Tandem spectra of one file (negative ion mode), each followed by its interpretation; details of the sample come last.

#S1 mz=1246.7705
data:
  89.0251: 26  # C3H5O3-
  101.0255: 54  # C5H4NNa-•
  112.9867: 100  # C2H2NaO4-
  113.0255: 40  # C5H5O3-
  143.0360: 22  # C6H7O4-
  161.0464: 24  # C6H9O5-
  179.0571: 41  # C6H11O6-
  221.0673: 38  # C8H13O7-
  243.0491: 39  # C8H12NaO7-
  647.6214: 9
Interpretation: The ion is C62H113NNaO22-. Another ion of the same compound would help confirm this. It comes off at 23.1 min. Collision energy 30.

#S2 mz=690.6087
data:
  235.2071: 29  # C16H27O-
  261.2220: 23  # C18H29O-
  347.3321: 31  # C24H43O-
  364.3588: 21  # C24H46NO-
  365.3427: 19  # C24H45O2-
  390.3745: 100  # C26H48NO-
  406.3680: 11  # C26H48NO2-
  596.5786: 5  # C41H74NO- loss of C2H6O4
  614.5895: 21  # C41H76NO2- loss of C2H4O3
  644.6007: 48  # C42H78NO3- loss of CH2O2
Interpretation: The ion is C43H80NO5-. It comes off at 23.2 min. Collision energy 30.

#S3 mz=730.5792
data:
  140.0126: 1
  255.2333: 10  # C16H31O2-
  281.2488: 13  # C18H33O2-
  282.2522: 5
  283.2549: 1
  309.2802: 100  # C20H37O2-
  310.2836: 2
  420.2890: 4
  438.2998: 7  # C21H45NO6P-
Interpretation: Ion C41H81NO7P-, likely [M-H]- of C41H82NO7P; structure open. Class: Glycerophospholipids. It comes off at 23.2 min. Collision energy 30.

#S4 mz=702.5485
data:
  70.1003: 3
  140.0125: 1
  255.2332: 100  # C16H31O2-
  256.2363: 1
  281.2486: 1
  283.2643: 1
  446.3040: 3
  464.3151: 7  # C23H47NO6P-
Interpretation: Ion C39H77NO7P-, likely [M-H]- of C39H78NO7P; structure open. It comes off at 23.3 min. Collision energy 30.

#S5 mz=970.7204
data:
  71.0139: 91  # C3H3O2-
  85.0301: 14  # C4H5O2-
  89.0251: 96  # C3H5O3-
  101.0254: 100  # C4H5O3-
  113.0255: 60  # C5H5O3-
  119.0360: 28  # C4H7O4-
  143.0359: 17  # C6H7O4-
  161.0466: 13  # C6H9O5-
  179.0569: 18  # C6H11O6-
  646.6165: 39  # C42H80NO3-
Interpretation: Ion C54H100NO13-, likely [M-H]- of C54H101NO13; structure open. Class: Sphingolipids. It comes off at 23.4 min. Collision energy 30.

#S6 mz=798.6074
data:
  78.9594: 18  # O3P-
  140.0128: 4
  168.0439: 34  # C4H11NO4P-
  169.0474: 4
  196.0386: 3
  253.2173: 6  # C16H29O2-
  281.2487: 100  # C18H33O2-
  282.2520: 3
  309.2801: 10  # C20H37O2-
  337.3117: 20  # C22H41O2-
Interpretation: Ion C45H85NO8P-, likely [M-H]- of C45H86NO8P; structure open. It comes off at 23.5 min. Collision energy 30.

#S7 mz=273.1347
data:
  57.0344: 21  # C3H5O-
  59.0137: 99  # C2H3O2-
  87.0094: 45  # C3H3O3- loss of C10H18O3
  113.0621: 8
  127.0412: 12
  169.0092: 17
  169.0878: 24  # C9H13O3- loss of C4H8O3
  189.0151: 9
  213.0774: 100  # C10H13O5- loss of C3H8O
  273.1347: 52  # C13H21O6- precursor
Interpretation: The ion is C13H21O6-. It comes off at 23.5 min. Collision energy 30.

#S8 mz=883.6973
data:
  78.9594: 36  # O3P-
  88.8890: 3
  107.0389: 3
  136.0092: 3
  168.0440: 100  # C4H11NO4P-
  279.0122: 3
  400.4144: 3
  406.8429: 3
  823.6742: 76  # C48H92N2O6P- loss of C2H4O2
  824.6767: 7
Interpretation: [M+HCOO]- of SM 44:3;O2, C49H95N2O6P. It comes off at 23.6 min. Collision energy 30.

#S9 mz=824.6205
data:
  78.9595: 2
  109.1149: 2
  140.0128: 3
  151.0382: 2
  253.2170: 5  # C16H29O2-
  281.2488: 100  # C18H33O2-
  363.3266: 28  # C24H43O2-
  595.6476: 2
  612.0057: 2
Interpretation: Fragments are those of a phosphatidylethanolamine. Mass fits PE 18:1_24:2, C47H88NO8P, as [M-H]-. It comes off at 23.6 min. Collision energy 30.

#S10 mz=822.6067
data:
  59.0137: 2
  78.9593: 2
  140.0128: 6  # C2H7NO4P-
  196.0386: 5  # C5H11NO5P-
  259.2430: 10  # C19H31-
  303.2332: 100  # C20H31O2-
  304.2373: 2
  339.3272: 66  # C22H43O2-
  340.3315: 1
  536.3737: 1
Interpretation: Fragments are those of a phosphatidylethanolamine. Mass fits PE 20:4_22:0, C47H86NO8P, as [M-H]-. It comes off at 23.8 min. Collision energy 30.

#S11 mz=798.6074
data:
  168.0437: 18  # C4H11NO4P-
  207.0948: 5
  253.2175: 29  # C16H29O2-
  279.2325: 6  # C18H31O2-
  281.2485: 51  # C18H33O2-
  283.2642: 22  # C18H35O2-
  307.2648: 6  # C20H35O2-
  335.2959: 100  # C22H39O2-
  337.3114: 9  # C22H41O2-
  365.3434: 8  # C24H45O2-
Interpretation: Ion C45H85NO8P-, likely [M-H]- of C45H86NO8P; structure open. It comes off at 24.1 min. Collision energy 30.

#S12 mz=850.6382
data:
  61.9883: 11
  140.0126: 8  # C2H7NO4P-
  171.2235: 8
  279.2332: 48  # C18H31O2-
  281.2488: 100  # C18H33O2-
  305.2494: 10  # C20H33O2-
  333.2804: 70  # C22H37O2-
  389.3429: 30  # C26H45O2-
  391.7246: 8
  825.4374: 9
Interpretation: Head-group and chain ions give phosphatidylethanolamine: PE 18:1_26:3, C49H90NO8P, [M-H]-. It comes off at 24.1 min. Collision energy 30.

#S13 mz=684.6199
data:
  61.9883: 39
  76.0593: 16
  95.9281: 18
  267.2338: 25  # C17H31O2-
  338.3435: 24  # C22H44NO-
  339.3272: 23  # C22H43O2-
  382.3694: 26  # C24H48NO2-
  394.3695: 100  # C25H48NO2-
  638.6132: 27
Interpretation: The ion is C41H82NO6-. It comes off at 24.3 min. Collision energy 30.

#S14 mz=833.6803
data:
  78.9594: 31  # O3P-
  85.9661: 4
  130.0592: 3
  168.0440: 92  # C4H11NO4P-
  281.2484: 3
  419.6795: 3
  451.1050: 3
  749.3649: 3
  773.6592: 100
  774.6576: 5
Interpretation: Fragments are those of a sphingomyelin. Mass fits SM 40:0;O2, C45H93N2O6P, as [M+HCOO]-. It comes off at 24.7 min. Collision energy 30.

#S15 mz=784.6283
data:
  70.9246: 5
  253.2177: 30  # C16H29O2-
  255.2325: 5  # C16H31O2-
  281.2487: 86  # C18H33O2-
  309.2799: 6  # C20H37O2-
  335.2955: 6  # C22H39O2-
  337.3113: 100  # C22H41O2-
  363.3277: 19  # C24H43O2-
  446.3055: 5  # C23H45NO5P-
  464.3167: 5  # C23H47NO6P-
Interpretation: Ion C45H87NO7P-, likely [M-H]- of C45H88NO7P; structure open. It comes off at 24.8 min. Collision energy 30.

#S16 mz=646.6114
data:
  237.2228: 33  # C16H29O-
  263.2381: 23  # C18H31O-
  347.3324: 23  # C24H43O-
  364.3589: 20  # C24H46NO-
  365.3432: 13  # C24H45O2-
  390.3747: 100  # C26H48NO-
  406.3697: 15  # C26H48NO2-
  614.5906: 9  # C41H76NO2- loss of CH4O
  616.6069: 13  # C41H78NO2- loss of CH2O
  646.6160: 11  # C42H80NO3- precursor
Interpretation: The ion is C42H80NO3-. Class: Sphingolipids. It comes off at 24.9 min. Collision energy 30.

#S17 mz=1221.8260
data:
  89.0251: 36  # C3H5O3-
  100.0414: 29  # C4H6NO2-
  101.0254: 100  # C4H5O3-
  113.0255: 39  # C5H5O3-
  119.0360: 27  # C4H7O4-
  161.0466: 30  # C6H9O5-
  179.0571: 24  # C6H11O6-
  202.0728: 31  # C8H12NO5-
  262.0933: 47  # C10H16NO7-
  648.6321: 50
Interpretation: The ion is C63H117N2O20-. Class: Sphingolipids. It comes off at 25.0 min. Collision energy 30.

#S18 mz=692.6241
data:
  237.2227: 36  # C16H29O-
  263.2379: 31  # C18H31O-
  347.3321: 20  # C24H43O-
  364.3581: 21  # C24H46NO-
  365.3428: 16  # C24H45O2-
  390.3747: 100  # C26H48NO-
  406.3696: 18  # C26H48NO2-
  614.5901: 12  # C41H76NO2- loss of C2H6O3
  616.6071: 16  # C41H78NO2- loss of C2H4O3
  646.6161: 42  # C42H80NO3- loss of CH2O2
Interpretation: The ion is C43H82NO5-. It comes off at 25.1 min. Collision energy 30.

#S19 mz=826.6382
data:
  140.0127: 5  # C2H7NO4P-
  196.0387: 2
  253.2172: 2
  281.2487: 100  # C18H33O2-
  282.2521: 5
  309.2802: 16  # C20H37O2-
  337.3117: 14  # C22H41O2-
  365.3432: 29  # C24H45O2-
  366.3463: 2
  438.2988: 2
Interpretation: phosphatidylethanolamine; PE 42:2; C47H90NO8P; [M-H]-. Only the total of carbons and double bonds is known. It comes off at 25.1 min. Collision energy 30.

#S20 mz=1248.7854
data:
  89.0251: 22  # C3H5O3-
  101.0255: 43  # C4H5O3-
  112.9867: 100  # C2H2NaO4-
  113.0255: 28  # C5H5O3-
  143.0359: 22  # C6H7O4-
  161.0464: 27  # C6H9O5-
  179.0570: 36  # C6H11O6-
  221.0671: 31  # C8H13O7-
  243.0488: 40  # C8H12NaO7-
  648.6335: 23
Interpretation: The ion is C62H115NNaO22-. Another ion of the same compound would help confirm this. It comes off at 25.2 min. Collision energy 30.

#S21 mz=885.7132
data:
  78.9594: 38  # O3P-
  87.0094: 3
  88.0125: 2
  122.9864: 4
  168.0439: 90  # C4H11NO4P-
  281.2490: 9  # C18H33O2-
  783.4236: 2
  825.6895: 100  # C48H94N2O6P- loss of C2H4O2
  826.6927: 10
  847.9485: 2
Interpretation: [M+HCOO]- of SM 44:2;O2, C49H97N2O6P. It comes off at 25.2 min. Collision energy 30.

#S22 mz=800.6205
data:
  115.8848: 3
  140.0129: 4  # C2H7NO4P-
  255.2334: 100  # C16H31O2-
  281.2489: 14  # C18H33O2-
  282.9738: 3
  337.3117: 5  # C22H41O2-
  339.3279: 4
  365.3237: 4
  365.3426: 25  # C24H45O2-
  602.9103: 3
Interpretation: phosphatidylethanolamine; PE 16:0_24:1; C45H88NO8P; [M-H]-. It comes off at 25.4 min. Collision energy 30.

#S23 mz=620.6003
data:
  237.2228: 35  # C16H29O-
  263.2381: 25  # C18H31O-
  321.3166: 27  # C22H41O-
  338.3432: 24  # C22H44NO-
  339.3275: 14  # C22H43O2-
  364.3590: 100  # C24H46NO-
  380.3542: 16  # C24H46NO2-
  588.5742: 11  # C39H74NO2- loss of CH4O
  590.5894: 14  # C39H76NO2- loss of CH2O
  620.6016: 14  # C40H78NO3- precursor
Interpretation: Lipid Cer 40:1;O2 (C40H79NO3, [M-H]-), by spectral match. Sum composition; the individual chains are not resolved. It comes off at 25.4 min. Collision energy 30.

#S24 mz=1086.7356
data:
  89.0251: 7  # C3H5O3-
  101.0255: 10  # C4H5O3-
  112.9867: 100  # C2H2NaO4-
  113.0257: 6
  119.0361: 2
  143.0360: 3
  179.0566: 2
  243.0490: 5  # C8H12NaO7-
  648.6357: 4
  809.7148: 2
Interpretation: The ion is C56H105NNaO17-. Another ion of the same compound would help confirm this. It comes off at 25.4 min. Collision energy 30.

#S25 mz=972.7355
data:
  71.0139: 92  # C3H3O2-
  85.0301: 15  # C4H5O2-
  89.0251: 100  # C3H5O3-
  101.0255: 98  # C4H5O3-
  113.0255: 63  # C5H5O3-
  119.0360: 31  # C4H7O4-
  143.0360: 18  # C6H7O4-
  161.0464: 17  # C6H9O5-
  179.0569: 16  # C6H11O6-
  648.6324: 35  # C42H82NO3-
Interpretation: Ion C54H102NO13-, likely [M-H]- of C54H103NO13; structure open. It comes off at 25.4 min. Collision energy 30.

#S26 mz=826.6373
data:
  69.0166: 1
  140.0127: 5  # C2H7NO4P-
  196.0387: 5  # C5H11NO5P-
  279.2332: 100  # C18H31O2-
  280.2365: 5
  281.2485: 7  # C18H33O2-
  365.3433: 1
  367.3586: 38  # C24H47O2-
  564.4078: 1
  595.2753: 1
Interpretation: Fragments are those of a phosphatidylethanolamine. Mass fits PE 18:2_24:0, C47H90NO8P, as [M-H]-. It comes off at 25.7 min. Collision energy 30.

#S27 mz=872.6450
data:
  61.9883: 8
  78.9594: 27  # O3P-
  96.9706: 4  # H2O4P-
  152.9968: 55  # C3H6O5P-
  281.2487: 33  # C18H33O2-
  365.3436: 8  # C24H45O2-
  367.3587: 100  # C24H47O2-
  368.3618: 4
  503.3510: 15  # C27H52O6P-
  521.3617: 10  # C27H54O7P-
Interpretation: The ion is C48H91NO10P-. It comes off at 25.7 min. Collision energy 30.

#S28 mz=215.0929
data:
  57.0343: 13  # C3H5O- loss of C7H10O4
  59.0137: 39  # C2H3O2- loss of C8H12O3
  71.0139: 13  # C3H3O2- loss of C7H12O3
  113.0619: 12  # C6H9O2- loss of C4H6O3
  125.0982: 15  # C8H13O- loss of C2H2O4
  153.0934: 15
  153.1293: 29
  171.1035: 56  # C9H15O3- loss of CO2
  197.1189: 29
  215.0929: 100  # C10H15O5- precursor
Interpretation: The ion is C10H15O5-. It comes off at 26.4 min. Collision energy 30.

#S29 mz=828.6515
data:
  93.0534: 3
  140.0127: 5  # C2H7NO4P-
  196.0394: 4
  255.2332: 100  # C16H31O2-
  260.8165: 4
  281.2491: 61  # C18H33O2-
  365.3431: 6  # C24H45O2-
  367.3583: 9  # C24H47O2-
  393.3741: 29  # C26H49O2-
  613.8185: 4
Interpretation: Fragments are those of a phosphatidylethanolamine. Mass fits PE 16:0_26:1, C47H92NO8P, as [M-H]-. Chain lengths come from the fragments; sn-positions and double-bond positions are open. It comes off at 26.4 min. Collision energy 30.

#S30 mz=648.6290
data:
  237.2227: 36  # C16H29O-
  263.2380: 22  # C18H31O-
  349.3478: 25  # C24H45O-
  366.3745: 22  # C24H48NO-
  367.3587: 13  # C24H47O2-
  392.3902: 100  # C26H50NO-
  408.3852: 17  # C26H50NO2-
  616.6054: 9
  618.6216: 14
  648.6318: 12  # C42H82NO3- precursor
Interpretation: [M-H]- of Cer 42:1;O2, C42H83NO3; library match, given at the level the spectrum supports. It comes off at 26.4 min. Collision energy 30.

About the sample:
Species: Homo sapiens
Acquired on: Thermo Q Exactive Orbitrap
Study design: Untargeted lipidomics of MiaPaCa-2 pancreatic cancer cells compared between control and cystine limitation stress adapted (CLSA) cells. The study asks how chronic cystine limitation reprograms lipid metabolism.
Extract: methanol/MTBE/water lipid extraction (upper MTBE phase)
Strain: MiaPaCa-2
Material: pancreatic cancer cells
This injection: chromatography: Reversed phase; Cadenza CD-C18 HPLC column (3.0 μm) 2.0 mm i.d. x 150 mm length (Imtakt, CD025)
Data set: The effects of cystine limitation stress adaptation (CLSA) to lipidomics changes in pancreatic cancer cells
